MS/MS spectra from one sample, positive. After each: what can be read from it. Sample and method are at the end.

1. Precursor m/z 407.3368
89.0591 100
133.0854 67
71.0851 22 C5H11+
85.1007 18 C6H13+
57.0696 12 C4H9+
177.1109 8
107.0694 7
151.0954 6 C6H15O4+
239.1467 6
73.0640 5 C4H9O+
195.1211 4 C8H19O5+
97.1000 3 C7H13+
111.1155 3 C8H15+
117.0895 2
294.9687 2
100.1083 2
173.9208 2
234.7290 2
279.1733 2
117.0465 2
83.0852 2 C6H11+
Identity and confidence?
[M+H]+ of Laureth-5 (C22H46O6); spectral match. CCCCCCCCCCCCOCCOCCOCCOCCOCCO Branching and double-bond position are not determined by this spectrum. tR 0.0 min.

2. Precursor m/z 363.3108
89.0592 100
133.0854 62
195.1222 20 C8H19O5+
71.0850 18 C5H11+
85.1006 16 C6H13+
107.0699 14 C4H11O3+
151.0957 12 C6H15O4+
57.0696 9 C4H9+
177.1115 7
97.1009 5 C7H13+
363.3061 4 C20H43O5+ precursor
317.1381 4
111.1161 4
345.2060 4
285.1465 4
303.1557 4
263.1925 3
299.1283 3
331.2632 3
302.6991 2
149.9939 2
328.0800 2
Annotation?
3,6,9,12-Tetraoxatetracosan-1-ol, CCCCCCCCCCCCOCCOCCOCCOCCO or a close isomer (C20H42O5, [M+H]+). Confidence 0.91. tR 0.1 min.
Ranked candidates for C20H42O5 [M+H]+: 3,6,9,12-Tetraoxatetracosan-1-ol, CCCCCCCCCCCCOCCOCCOCCOCCO, p=43%; something else, p=57%

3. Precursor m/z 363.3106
89.0592 100
133.0855 56
195.1223 21 C8H19O5+
71.0851 19 C5H11+
85.1007 15 C6H13+
151.0962 13 C6H15O4+
107.0693 13 C4H11O3+
177.1112 10
57.0695 10 C4H9+
97.1003 5 C7H13+
331.1510 4
213.1255 4
331.2610 4
327.2274 3
285.1467 3
132.1662 3
303.1574 3
303.1924 3
345.1347 3
285.1839 3
345.2074 3
343.4208 3
Best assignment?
3,6,9,12-Tetraoxatetracosan-1-ol, CCCCCCCCCCCCOCCOCCOCCOCCO or a close isomer (C20H42O5, [M+H]+). Confidence 0.91. tR 0.1 min.
Ranked candidates for C20H42O5 [M+H]+: 3,6,9,12-Tetraoxatetracosan-1-ol, CCCCCCCCCCCCOCCOCCOCCOCCO, p=43%; something else, p=57%

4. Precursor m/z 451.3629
89.0591 100
133.0851 63
71.0851 20 C5H11+
85.1006 16 C6H13+
177.1114 15
107.0695 8 C4H11O3+
57.0700 7 C4H9+
384.0040 6
117.0906 4 C6H13O2+
199.0605 4
53.0340 4
371.3127 4
115.9452 4
121.1006 4
419.2417 4
186.1073 4
97.9883 4
255.2800 4
102.0188 4
68.9058 3
73.9613 3
114.9195 3
Best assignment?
Ion C24H51O7+, likely [M+H]+ of C24H50O7; structure open. Likely class: Organooxygen compounds. Confidence 0.93. tR 0.1 min.
Ranked candidates for C24H50O7 [M+H]+: Hexaethylene glycol monododecyl ether, CCCCCCCCCCCCOCCOCCOCCOCCOCCOCCO, p=30%; something else, p=70%

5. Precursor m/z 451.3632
89.0593 100
133.0855 53
85.1008 18 C6H13+
71.0850 17 C5H11+
177.1130 10
57.0704 9 C4H9+
107.0702 7 C4H11O3+
151.0975 6
183.1472 4
73.0645 4 C4H9O+
135.0751 4
227.7979 4
283.1739 4
252.0643 4
305.8892 4
129.0529 4
96.8534 3
378.0405 3
56.9637 3
Best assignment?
Ion C24H51O7+, likely [M+H]+ of C24H50O7; structure open. Likely class: Organooxygen compounds. Confidence 0.96. tR 0.1 min.
Ranked candidates for C24H50O7 [M+H]+: Hexaethylene glycol monododecyl ether, CCCCCCCCCCCCOCCOCCOCCOCCOCCOCCO, p=30%; something else, p=70%

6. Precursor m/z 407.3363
89.0591 100
133.0852 63
71.0851 20 C5H11+
85.1005 19 C6H13+
57.0694 13 C4H9+
107.0698 9
177.1111 9
239.1485 7 C10H23O6+
151.0964 7 C6H15O4+
311.2672 3
195.1217 3 C8H19O5+
168.0364 3
343.6805 2
70.8859 2
127.9634 2
97.1009 2 C7H13+
87.0440 2 C4H7O2+
74.9513 2
341.3083 2
77.9745 2
50.9655 2
Best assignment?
Formula C22H46O6, ion [M+H]+. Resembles Laureth-5 (CCCCCCCCCCCCOCCOCCOCCOCCOCCO) but not peak for peak; possibly an isomer. Chain isomers are possible. tR 0.2 min.

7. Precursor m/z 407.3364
89.0592 100
133.0854 57
85.1006 20 C6H13+
71.0851 16 C5H11+
177.1109 9
107.0700 8
57.0701 7 C4H9+
239.1482 7 C10H23O6+
195.1230 6
73.0647 5 C4H9O+
151.0961 4 C6H15O4+
83.0854 4 C6H11+
407.3303 4 C22H47O6+ precursor
97.1008 3 C7H13+
202.0196 2
273.7371 2
363.7371 2
95.0047 2
76.0778 2
182.8907 2
50.9870 2
99.1159 2 C7H15+
Annotation?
C22H46O6, seen as [M+H]+. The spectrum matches Laureth-5, CCCCCCCCCCCCOCCOCCOCCOCCOCCO (MSI level 2). Chain isomers are possible. tR 0.3 min.

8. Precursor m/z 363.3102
89.0590 100
133.0852 60
195.1220 20 C8H19O5+
71.0849 20 C5H11+
85.1005 15 C6H13+
107.0696 14 C4H11O3+
151.0960 12 C6H15O4+
57.0695 11 C4H9+
177.1113 7
345.1689 5
73.0646 4 C4H9O+
313.3867 4
285.1812 4
299.1283 3
299.1630 3
109.1006 3
345.1311 3
84.0670 3
111.1166 3 C8H15+
113.1311 2 C8H17+
268.1616 2
175.1095 2
What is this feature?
Tentative: 3,6,9,12-Tetraoxatetracosan-1-ol (C20H42O5, [M+H]+), CCCCCCCCCCCCOCCOCCOCCOCCO, or a close isomer. Chain isomers are possible. tR 0.3 min.

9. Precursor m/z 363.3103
89.0590 100
133.0851 56
71.0849 19 C5H11+
195.1211 19 C8H19O5+
85.1005 18 C6H13+
107.0694 15 C4H11O3+
151.0957 10 C6H15O4+
57.0698 8 C4H9+
177.1120 8
345.2060 5
271.1687 4
345.2419 4
331.2629 4
225.1282 3
97.1011 2
262.8895 2
78.9406 2
Annotation?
3,6,9,12-Tetraoxatetracosan-1-ol, CCCCCCCCCCCCOCCOCCOCCOCCO or a close isomer (C20H42O5, [M+H]+). Confidence 0.92. tR 0.3 min.
Ranked candidates for C20H42O5 [M+H]+: 3,6,9,12-Tetraoxatetracosan-1-ol, CCCCCCCCCCCCOCCOCCOCCOCCO, p=44%; something else, p=56%

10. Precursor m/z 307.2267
275.1997 100 C18H27O2+ (CH4O lost)
307.2252 78 C19H31O3+ precursor
289.1779 29
261.1481 26
151.1111 26 C10H15O+
163.1110 22 C11H15O+
261.1832 19 C17H25O2+ (C2H6O lost)
257.1884 18 C18H25O+ (CH6O2 lost)
95.0847 18 C7H11+
119.0846 18 C9H11+
165.1259 17 C11H17O+
133.1002 17 C10H13+
149.0949 17 C10H13O+
219.1365 16 C14H19O2+ (C5H12O lost)
205.1207 16 C13H17O2+
247.0946 16
233.1157 15
159.1160 15 C12H15+
247.1306 15
289.1425 15
289.2129 14
201.1263 14
What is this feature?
Ion formula C19H31O3+; adduct and structure open. Confidence 1.00. tR 0.4 min.
Ranked candidates for C19H30O3 [M+H]+: CCC=CCC1=C(CCCCCCCC(=O)OC)CCC1=O (in silico), p=11%; CCCC=CC1=C(CCCCCCCC(=O)OC)C(=O)CC1, p=6%; CCC=CC=COC=CC=CCCCCCCCC(=O)OC, p=3%; something else, p=80%

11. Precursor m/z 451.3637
89.0591 100
133.0852 51
85.1008 17 C6H13+
71.0853 14 C5H11+
177.1120 11
57.0699 9 C4H9+
107.0703 8 C4H11O3+
444.2205 5
195.1228 5 C8H19O5+
170.9499 4
384.0641 4
441.8584 4
93.8736 4
117.8603 4
160.8202 4
58.0612 3
Annotation?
Ion C24H51O7+, likely [M+H]+ of C24H50O7; structure open. Likely class: Organooxygen compounds. Confidence 0.94. tR 0.4 min.
Ranked candidates for C24H50O7 [M+H]+: Hexaethylene glycol monododecyl ether, CCCCCCCCCCCCOCCOCCOCCOCCOCCOCCO, p=30%; something else, p=70%

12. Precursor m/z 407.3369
89.0591 100
133.0853 57
85.1007 18 C6H13+
71.0851 18 C5H11+
177.1111 10
107.0698 9
57.0699 8 C4H9+
151.0957 7 C6H15O4+
239.1484 7 C10H23O6+
97.1009 5 C7H13+
195.1222 4 C8H19O5+
152.8464 3
73.0645 2 C4H9O+
249.1764 2
371.2821 2
119.9608 2
119.9684 2
100.9556 2
283.1379 2
56.9133 2
194.2189 2
61.0229 2
What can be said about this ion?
C22H46O6, [M+H]+: Laureth-5 or an isomer (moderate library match). CCCCCCCCCCCCOCCOCCOCCOCCOCCO Chain isomers are possible. tR 0.4 min.

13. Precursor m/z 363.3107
89.0592 100
133.0854 62
71.0851 21 C5H11+
195.1219 21 C8H19O5+
85.1007 21 C6H13+
107.0696 15 C4H11O3+
57.0694 14 C4H9+
151.0955 12 C6H15O4+
177.1112 10
345.2412 4
345.1313 4
317.1365 4
285.1837 3
345.2059 3
331.1912 3
61.0278 3
167.1176 3
319.3468 3
299.1656 3
111.1161 3 C8H15+
331.2627 3
244.9408 3
What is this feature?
C20H42O5, [M+H]+: 3,6,9,12-Tetraoxatetracosan-1-ol or an isomer (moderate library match). OCCOCCOCCOCCOCCCCCCCCCCCC Chain isomers are possible. tR 0.5 min.

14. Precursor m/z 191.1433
191.1423 100 C13H19O+ precursor
145.1004 3 C11H13+ (C2H6O lost)
173.0954 3
163.1110 3 C11H15O+ (C2H4 lost)
131.0850 2 C10H11+ (C3H8O lost)
173.1319 2 C13H17+ (H2O lost)
163.0747 2
149.0957 2 C10H13O+ (C3H6 lost)
163.0269 2
135.0799 1 C9H11O+ (C4H8 lost)
121.0642 1 C8H9O+ (C5H10 lost)
181.0375 1
135.1160 1 C10H15+ (C3H4O lost)
133.1004 1 C10H13+ (C3H6O lost)
121.1007 1 C9H13+ (C4H6O lost)
149.0116 1
173.0595 1
107.0847 1 C8H11+ (C5H8O lost)
149.0598 1
149.1317 1 C11H17+ (C2H2O lost)
167.0219 1
117.0687 1 C9H9+ (C4H10O lost)
Annotation?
Ion formula C13H19O+; adduct and structure open. Confidence 0.99. tR 0.9 min.

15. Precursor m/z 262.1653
262.1638 100 C12H24NO5+ precursor
145.0490 18 C6H9O4+
85.0279 17 C4H5O2+
185.0800 3 C9H13O4+ (C3H11NO lost)
203.0916 2
144.1012 1 C7H14NO2+
103.0389 1 C4H7O3+
60.0811 1 C3H10N+
204.1226 1 C9H18NO4+ (C3H6O lost)
244.0971 1
216.1236 1
174.1027 1
159.0653 1
101.0597 1
188.0916 1
244.0253 1
202.1077 1
199.1170 1
189.0665 1
What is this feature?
Level 3: CAR 5:0;O | C12H23NO5 | [M+H]+. tR 1.0 min.

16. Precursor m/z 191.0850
191.0839 100 C7H15N2O2S+ precursor
114.0544 64 C5H8NO2+ (C2H7NS lost)
149.0738 46 C5H13N2OS+ (C2H2O lost)
120.0472 42 C4H10NOS+ (C3H5NO lost)
103.0207 16 C4H7OS+ (C3H8N2O lost)
174.0577 12 C7H12NO2S+ (NH3 lost)
132.0472 8 C5H10NOS+ (C2H5NO lost)
131.0628 5 C5H11N2S+ (C2H4O2 lost)
102.0366 4 C4H8NS+ (C3H7NO2 lost)
145.1008 4
163.1112 4
173.0955 4
162.0576 3 C6H12NO2S+ (CH3N lost)
131.0850 3
173.1316 3
78.0367 3 C2H8NS+
72.0440 3 C3H6NO+
149.0958 3
163.0754 2
121.0643 2
121.1006 2
135.1164 2
What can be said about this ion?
Ion C7H15N2O2S+, likely [M+H]+ of C7H14N2O2S; structure open. Confidence 0.88. tR 1.1 min.
Ranked candidates for C7H14N2O2S [M+H]+: S-[2-(3-aminopropanoylamino)ethyl] ethanethioate, CC(=O)SCCNC(=O)CCN, p=38%; CC(=O)NCCC(=O)SCCN (in silico), p=4%; something else, p=58%

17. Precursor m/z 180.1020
180.1010 100 C10H14NO2+ precursor
162.0905 14 C10H12NO+ (H2O lost)
148.0749 2 C9H10NO+ (CH4O lost)
162.0540 1
134.0956 1 C9H12N+ (CH2O2 lost)
120.0801 1 C8H10N+ (C2H4O2 lost)
152.0698 1 C8H10NO2+ (C2H4 lost)
174.9841 1
152.1059 1 C9H14NO+ (CO lost)
138.0543 1 C7H8NO2+ (C3H6 lost)
134.0598 1 C8H8NO+ (C2H6O lost)
What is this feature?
Ion formula C10H14NO2+; adduct and structure open. Confidence 1.00. tR 1.1 min.

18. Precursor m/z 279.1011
150.0577 100 C5H12NO2S+ (piece *NC(CCSC)C(=O)O)
133.0312 46 C5H9O2S+ (piece *C(CCSC)C(=O)O)
104.0522 37 C4H10NS+
279.0975 18 C10H19N2O5S+ precursor
130.0492 16 C5H8NO3+ (piece *C(=O)CCC(N)C(=O)O)
216.0682 14 C9H14NO3S+ (CH5NO2 lost)
262.0734 13 C10H16NO5S+ (NH3 lost)
84.0438 9 C4H6NO+
168.0648 4 C8H10NO3+
102.0545 3 C4H8NO2+ (piece *CCC(N)C(=O)O)
261.0889 3 C10H17N2O4S+ (H2O lost)
170.0627 2 C8H12NOS+
116.0699 2
56.0491 2 C3H6N+
231.0964 1
233.0908 1
247.1679 1
122.0597 1 C7H8NO+
Best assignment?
[M+H]+ of gamma-Glutamylmethionine (C10H18N2O5S); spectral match. CSCCC(NC(=O)CCC(N)C(=O)O)C(=O)O. tR 1.2 min.

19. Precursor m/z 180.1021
180.1011 100 C10H14NO2+ precursor
162.0906 8 C10H12NO+ (H2O lost)
134.0959 7 C9H12N+ (CH2O2 lost)
148.0751 7 C9H10NO+ (CH4O lost)
148.0387 2
152.1059 1 C9H14NO+ (CO lost)
162.0546 1
162.0177 1
120.0803 1 C8H10N+ (C2H4O2 lost)
152.0697 1 C8H10NO2+ (C2H4 lost)
136.0751 1 C8H10NO+ (C2H4O lost)
138.0548 1 C7H8NO2+ (C3H6 lost)
130.0286 1
138.0909 1 C8H12NO+ (C2H2O lost)
174.9849 1
Identity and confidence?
Ion C10H14NO2+, likely [M+H]+ of C10H13NO2; structure open. Confidence 0.92. tR 1.4 min.
Ranked candidates for C10H13NO2 [M+H]+: N-Methylphenylalanine, CNC(Cc1ccccc1)C(=O)O, p=6%; fusaric acid, CCCCc1ccc(C(=O)O)nc1, p=4%; something else, p=90%

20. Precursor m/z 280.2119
280.2110 100 C13H30NO5+ precursor
204.1588 28 C10H22NO3+ (C3H8O2 lost)
262.2007 12 C13H28NO4+ (H2O lost)
128.1064 2 C7H14NO+
186.1483 1 C10H20NO2+ (C3H10O3 lost)
160.1327 1
146.1173 1
262.1056 1
What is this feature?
Ion C13H30NO5+, likely [M+H]+ of C13H29NO5; structure open. Confidence 0.83. tR 1.4 min.

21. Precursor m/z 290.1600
290.1593 100 C13H24NO6+ precursor
231.0855 29 C10H15O6+ (C3H9N lost)
85.0278 14 C4H5O2+
213.0750 13 C10H13O5+ (C3H11NO lost)
129.0541 12 C6H9O3+
147.0646 10 C6H11O4+
111.0436 3 C6H7O2+
144.1011 3 C7H14NO2+
60.0803 3 C3H10N+
101.0590 2 C5H9O2+
226.0698 1
103.0384 1 C4H7O3+
272.0509 1
138.0543 1
126.0543 1
214.1070 1
185.0805 1
116.0698 1
What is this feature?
CAR 6:1;O2, C13H23NO6, [M+H]+; acylcarnitine by its class-specific fragments. tR 1.5 min.

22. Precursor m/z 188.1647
188.1637 100 C10H22NO2+ precursor
106.0857 14 C4H12NO2+ (C6H10 lost)
88.0751 2 C4H10NO+
160.0742 1
170.0812 1
168.0565 1
101.0594 1 C5H9O2+ (C5H13N lost)
170.1170 1
83.0851 1 C6H11+
164.9843 1
142.0856 1
Annotation?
Ion C10H22NO2+, likely [M+H]+ of C10H21NO2; structure open. Confidence 0.97. tR 1.5 min.
Ranked candidates for C10H21NO2 [M+H]+: Cyclohexyldiethanolamine, OCCN(CCO)C1CCCCC1, p=29%; something else, p=71%

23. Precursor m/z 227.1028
116.0700 100 C5H10NO2+
227.1025 71 C10H15N2O4+ precursor
70.0647 38 C4H8N+ pyrrolinium (proline/pyrrolidine immonium)
84.0439 26 C4H6NO+ (piece *C1CCC(=O)N1)
209.0915 25 C10H13N2O3+ (H2O lost)
181.0966 22 C9H13N2O2+ (CH2O2 lost)
181.1328 6
130.0858 5
84.0803 3 C5H10N+
181.0600 2
209.1287 2
167.0703 2
199.1096 1
209.1663 1
126.0433 1
167.1062 1
182.0806 1
195.1009 1
149.1323 1
What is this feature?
Putatively PyroGlu-Pro (C10H14N2O4, [M+H]+): O=C1CCC(C(=O)N2CCCC2C(=O)O)N1. tR 1.5 min.

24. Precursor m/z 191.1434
191.1421 100 C13H19O+ precursor
145.1003 4 C11H13+ (C2H6O lost)
126.0432 3
163.1110 3 C11H15O+ (C2H4 lost)
163.0748 3
131.0849 3 C10H11+ (C3H8O lost)
173.0953 3
173.1311 2 C13H17+ (H2O lost)
149.0954 2 C10H13O+ (C3H6 lost)
121.0644 2 C8H9O+ (C5H10 lost)
135.1164 1 C10H15+ (C3H4O lost)
135.0796 1 C9H11O+ (C4H8 lost)
149.0595 1
133.1006 1 C10H13+ (C3H6O lost)
107.0847 1 C8H11+ (C5H8O lost)
121.1004 1 C9H13+ (C4H6O lost)
149.1316 1 C11H17+ (C2H2O lost)
160.0746 1
131.0678 1
147.1165 1 C11H15+ (C2H4O lost)
81.0697 1 C6H9+
173.0593 1
Which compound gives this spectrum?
Ion formula C13H19O+; adduct and structure open. Confidence 0.90. tR 1.5 min.
Ranked candidates for C13H18O [M+H]+: 4-[(E)-but-2-enylidene]-3,5,5-trimethylcyclohex-2-en-1-one, CC=CC=C1C(C)=CC(=O)CC1(C)C, p=25%; 7-(2-methylprop-2-enyl)-3,3a,4,6,7,7a-hexahydroinden-5-one, C=C(C)CC1CC(=O)CC2CC=CC21, p=8%; C=CC=CC1C(=C)CC(=O)CC1(C)C, p=4%; something else, p=63%

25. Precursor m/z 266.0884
266.0867 100 C10H12N5O4+ precursor
220.0820 32 C9H10N5O2+ (CH2O2 lost)
188.0560 27 C8H6N5O+ (C2H6O3 lost)
136.0612 18 C5H6N5+
234.0612 15 C9H8N5O3+ (CH4O lost)
192.0509 8 C7H6N5O2+ (C3H6O2 lost)
248.0558 2
190.1431 2
220.0612 2
88.0750 2
248.0938 2
248.1251 1
146.1168 1
132.1014 1
206.0662 1
134.0706 1
248.0750 1
162.0765 1
202.0492 1
Best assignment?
Ion C10H12N5O4+, likely [M+H]+ of C10H11N5O4; structure open. Confidence 0.95. tR 1.6 min.
Ranked candidates for C10H11N5O4 [M+H]+: COC(=O)CC(Nc1ncnc2nc[nH]c12)C(=O)O (in silico), p=10%; 2-(7H-purin-6-ylamino)pentanedioic acid, O=C(O)CCC(Nc1ncnc2nc[nH]c12)C(=O)O, p=4%; something else, p=86%

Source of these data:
Source given for the study: environmental samples
Mass spectrometer: LTQ Orbitrap Elite
Material: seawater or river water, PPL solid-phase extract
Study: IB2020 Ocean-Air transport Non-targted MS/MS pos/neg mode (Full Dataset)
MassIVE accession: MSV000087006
